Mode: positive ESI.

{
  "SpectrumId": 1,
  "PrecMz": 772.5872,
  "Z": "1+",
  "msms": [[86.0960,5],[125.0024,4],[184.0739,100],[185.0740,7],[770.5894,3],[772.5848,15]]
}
The ion is best explained as C43H83NO8P+. RT 650 s.
Peak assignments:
- 86.0960 C5H12N+
- 184.0739 C5H15NO4P+
- 772.5848 precursor

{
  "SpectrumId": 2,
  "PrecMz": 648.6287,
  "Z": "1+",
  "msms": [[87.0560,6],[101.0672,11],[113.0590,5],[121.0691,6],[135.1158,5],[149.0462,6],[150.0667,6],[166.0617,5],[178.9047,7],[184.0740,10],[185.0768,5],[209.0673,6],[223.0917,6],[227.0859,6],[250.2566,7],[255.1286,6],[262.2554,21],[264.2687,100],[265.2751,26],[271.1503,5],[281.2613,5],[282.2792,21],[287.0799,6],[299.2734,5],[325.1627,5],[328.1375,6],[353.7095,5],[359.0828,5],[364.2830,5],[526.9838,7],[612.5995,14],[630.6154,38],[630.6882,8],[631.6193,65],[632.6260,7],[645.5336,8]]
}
Head-group and chain ions give ceramide: Cer 18:1;O2/24:1, C42H81NO3, [M+H]+. RT 768 s.
Peak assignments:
- 262.2554 C18H32N+
- 264.2687 C18H34N+
- 282.2792 C18H36NO+
- 299.2734 C22H35+

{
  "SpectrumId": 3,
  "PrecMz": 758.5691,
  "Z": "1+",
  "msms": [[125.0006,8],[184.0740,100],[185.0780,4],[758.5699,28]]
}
Fragments are those of a phosphatidylcholine. Mass fits PC 34:2, C42H80NO8P, as [M+H]+. RT 653 s.
Peak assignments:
- 125.0006 C2H6O4P+
- 184.0740 C5H15NO4P+
- 758.5699 precursor

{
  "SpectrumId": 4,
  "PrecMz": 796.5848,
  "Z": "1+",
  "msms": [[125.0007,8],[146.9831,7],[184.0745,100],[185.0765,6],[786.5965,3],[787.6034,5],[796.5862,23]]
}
Ion formula probably C45H83NO8P+. RT 611 s.
Peak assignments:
- 125.0007 C2H6O4P+
- 184.0745 C5H15NO4P+
- 796.5862 precursor

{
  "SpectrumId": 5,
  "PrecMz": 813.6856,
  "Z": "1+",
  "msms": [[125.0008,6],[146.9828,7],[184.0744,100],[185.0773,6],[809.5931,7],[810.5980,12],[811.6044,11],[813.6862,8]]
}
C47H94N2O6P+; most likely C47H93N2O6P as [M+H]+. No structure assigned. Confidence 0.94. RT 597 s.
Peak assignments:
- 125.0008 C2H6O4P+
- 184.0744 C5H15NO4P+
- 813.6862 precursor

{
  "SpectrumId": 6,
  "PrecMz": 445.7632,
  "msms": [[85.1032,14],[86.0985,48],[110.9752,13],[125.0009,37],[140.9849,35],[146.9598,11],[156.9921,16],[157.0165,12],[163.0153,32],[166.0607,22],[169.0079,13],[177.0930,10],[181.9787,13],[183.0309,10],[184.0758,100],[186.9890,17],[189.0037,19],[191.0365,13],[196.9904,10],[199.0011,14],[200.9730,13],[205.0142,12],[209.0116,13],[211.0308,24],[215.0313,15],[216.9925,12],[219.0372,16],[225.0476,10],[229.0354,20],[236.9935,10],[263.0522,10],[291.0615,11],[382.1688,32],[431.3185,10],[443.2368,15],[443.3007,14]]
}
Not annotated. RT 695 s.

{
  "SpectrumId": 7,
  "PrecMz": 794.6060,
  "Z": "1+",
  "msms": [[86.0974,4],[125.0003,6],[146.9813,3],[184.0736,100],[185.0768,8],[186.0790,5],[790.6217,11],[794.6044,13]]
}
C46H85NO7P+; most likely C46H84NO7P as [M+H]+. No structure assigned. Likely class: Glycerophospholipids. Confidence 0.94. RT 684 s.
Peak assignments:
- 125.0003 C2H6O4P+
- 184.0736 C5H15NO4P+
- 794.6044 precursor

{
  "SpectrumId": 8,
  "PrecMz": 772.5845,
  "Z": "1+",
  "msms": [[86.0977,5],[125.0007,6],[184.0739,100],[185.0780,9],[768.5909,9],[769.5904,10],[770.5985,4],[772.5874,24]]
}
Ion formula C43H83NO8P+; adduct and structure open. Likely class: Glycerophospholipids. Confidence 1.00. RT 677 s.
Peak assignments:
- 86.0977 C5H12N+
- 125.0007 C2H6O4P+
- 184.0739 C5H15NO4P+
- 772.5874 precursor

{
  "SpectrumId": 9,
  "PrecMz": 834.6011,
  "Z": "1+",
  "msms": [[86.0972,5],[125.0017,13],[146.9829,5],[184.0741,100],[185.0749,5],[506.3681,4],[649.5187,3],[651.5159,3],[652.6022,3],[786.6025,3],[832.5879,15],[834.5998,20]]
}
Lipid PC 40:6 (C48H84NO8P, [M+H]+); chains and positions are not fixed. Confidence 0.92. RT 646 s.
Peak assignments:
- 86.0972 C5H12N+
- 184.0741 C5H15NO4P+
- 834.5998 precursor

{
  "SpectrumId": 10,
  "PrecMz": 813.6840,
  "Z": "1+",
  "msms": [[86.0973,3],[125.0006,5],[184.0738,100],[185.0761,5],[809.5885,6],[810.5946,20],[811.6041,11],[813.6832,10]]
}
C47H94N2O6P+; most likely C47H93N2O6P as [M+H]+. No structure assigned. Likely class: Sphingolipids. Confidence 0.94. RT 625 s.
Peak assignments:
- 125.0006 C2H6O4P+
- 184.0738 C5H15NO4P+
- 813.6832 precursor

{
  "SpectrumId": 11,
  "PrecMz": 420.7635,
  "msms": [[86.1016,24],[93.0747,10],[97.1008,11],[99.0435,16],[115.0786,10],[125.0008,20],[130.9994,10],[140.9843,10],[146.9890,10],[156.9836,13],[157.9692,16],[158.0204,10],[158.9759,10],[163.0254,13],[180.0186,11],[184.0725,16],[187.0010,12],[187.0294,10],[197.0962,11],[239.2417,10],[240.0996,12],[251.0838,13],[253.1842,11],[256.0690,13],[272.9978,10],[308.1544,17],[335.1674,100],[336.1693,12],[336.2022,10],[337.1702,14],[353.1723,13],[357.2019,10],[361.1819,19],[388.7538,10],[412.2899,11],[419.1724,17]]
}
Not annotated. RT 612 s.

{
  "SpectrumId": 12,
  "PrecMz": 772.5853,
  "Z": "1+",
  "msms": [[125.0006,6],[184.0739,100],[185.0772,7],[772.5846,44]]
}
Ion formula C43H83NO8P+; adduct and structure open. Likely class: Glycerophospholipids. Confidence 1.00. RT 696 s.
Peak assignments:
- 125.0006 C2H6O4P+
- 184.0739 C5H15NO4P+
- 772.5846 precursor

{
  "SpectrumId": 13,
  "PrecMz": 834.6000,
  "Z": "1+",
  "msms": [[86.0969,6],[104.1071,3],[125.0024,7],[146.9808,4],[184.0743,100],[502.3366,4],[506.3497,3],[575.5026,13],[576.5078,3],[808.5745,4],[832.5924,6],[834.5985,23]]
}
Lipid PC 40:6 (C48H84NO8P, [M+H]+); chains and positions are not fixed. Confidence 0.91. RT 615 s.
Peak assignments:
- 86.0969 C5H12N+
- 184.0743 C5H15NO4P+
- 834.5985 precursor

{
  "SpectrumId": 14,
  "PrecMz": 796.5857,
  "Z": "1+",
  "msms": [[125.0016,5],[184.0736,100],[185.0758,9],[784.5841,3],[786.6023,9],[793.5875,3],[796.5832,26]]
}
Ion formula C45H83NO8P+; adduct and structure open. Likely class: Glycerophospholipids. Confidence 0.99. RT 612 s.
Peak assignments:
- 125.0016 C2H6O4P+
- 184.0736 C5H15NO4P+
- 796.5832 precursor

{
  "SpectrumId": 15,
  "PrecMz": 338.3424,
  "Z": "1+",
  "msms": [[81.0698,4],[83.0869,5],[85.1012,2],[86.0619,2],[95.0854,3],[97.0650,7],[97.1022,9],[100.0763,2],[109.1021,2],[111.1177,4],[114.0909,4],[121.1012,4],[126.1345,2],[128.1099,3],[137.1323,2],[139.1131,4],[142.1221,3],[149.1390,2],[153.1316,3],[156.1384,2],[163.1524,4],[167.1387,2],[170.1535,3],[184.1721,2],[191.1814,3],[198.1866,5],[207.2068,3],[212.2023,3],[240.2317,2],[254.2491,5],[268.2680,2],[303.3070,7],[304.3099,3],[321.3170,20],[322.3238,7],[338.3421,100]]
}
C22H44NO+; most likely C22H43NO as [M+H]+. No structure assigned. Confidence 0.95. RT 716 s.
Peak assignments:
- 81.0698 C6H9+
- 83.0869 C6H11+
- 85.1012 C6H13+
- 95.0854 C7H11+
- 97.0650 C6H9O+
- 97.1022 C7H13+
- 100.0763 C5H10NO+
- 109.1021 C8H13+
- 111.1177 C8H15+
- 121.1012 C9H13+
- 139.1131 C9H15O+ loss of C13H29N
- 156.1384 C9H18NO+ loss of C13H26
- 198.1866 C12H24NO+ loss of C10H20
- 212.2023 C13H26NO+ loss of C9H18
- 254.2491 C16H32NO+ loss of C6H12
- 303.3070 C22H39+ loss of H2O + NH3
- 321.3170 C22H41O+ loss of NH3
- 338.3421 precursor

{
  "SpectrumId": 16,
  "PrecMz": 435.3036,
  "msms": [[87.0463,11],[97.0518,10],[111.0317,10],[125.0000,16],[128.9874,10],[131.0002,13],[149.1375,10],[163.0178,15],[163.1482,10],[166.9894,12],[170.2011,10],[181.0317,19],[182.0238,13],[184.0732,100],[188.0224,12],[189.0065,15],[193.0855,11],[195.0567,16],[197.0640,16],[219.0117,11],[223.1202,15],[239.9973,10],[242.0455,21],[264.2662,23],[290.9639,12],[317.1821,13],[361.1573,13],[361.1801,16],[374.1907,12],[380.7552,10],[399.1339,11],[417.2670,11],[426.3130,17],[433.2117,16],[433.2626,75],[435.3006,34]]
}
No confident match or formula. RT 770 s.

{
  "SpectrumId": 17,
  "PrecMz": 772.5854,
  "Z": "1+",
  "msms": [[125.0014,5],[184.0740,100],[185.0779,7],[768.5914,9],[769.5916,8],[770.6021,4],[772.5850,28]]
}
Ion formula C43H83NO8P+; adduct and structure open. Confidence 1.00. RT 675 s.
Peak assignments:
- 125.0014 C2H6O4P+
- 184.0740 C5H15NO4P+
- 772.5850 precursor

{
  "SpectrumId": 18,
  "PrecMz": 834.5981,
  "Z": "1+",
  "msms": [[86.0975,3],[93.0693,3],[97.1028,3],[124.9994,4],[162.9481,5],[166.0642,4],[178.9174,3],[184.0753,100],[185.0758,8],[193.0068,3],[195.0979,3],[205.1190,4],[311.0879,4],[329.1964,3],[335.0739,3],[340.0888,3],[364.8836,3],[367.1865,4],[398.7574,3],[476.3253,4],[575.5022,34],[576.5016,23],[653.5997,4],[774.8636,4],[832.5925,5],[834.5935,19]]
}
PC 40:6, C48H84NO8P, [M+H]+; phosphatidylcholine by its class-specific fragments. RT 597 s.
Peak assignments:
- 184.0753 C5H15NO4P+
- 576.5016 C36H66NO4+

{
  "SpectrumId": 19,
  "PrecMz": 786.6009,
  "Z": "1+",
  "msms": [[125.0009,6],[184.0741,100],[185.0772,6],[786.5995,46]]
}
Level 3: PC 36:2 | C44H84NO8P | [M+H]+. RT 800 s.
Peak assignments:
- 125.0009 C2H6O4P+
- 184.0741 C5H15NO4P+
- 786.5995 precursor

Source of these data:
Acquired on: maXis 4G
Study design: Plasma from portal vein and peripheral blood of germ-free and specific-pathogen-free mice was profiled to see how the gut microbiota shapes circulating metabolites such as bile acids. Each sample was run undiluted and at 10x dilution.
Run details: run type: blank
Project: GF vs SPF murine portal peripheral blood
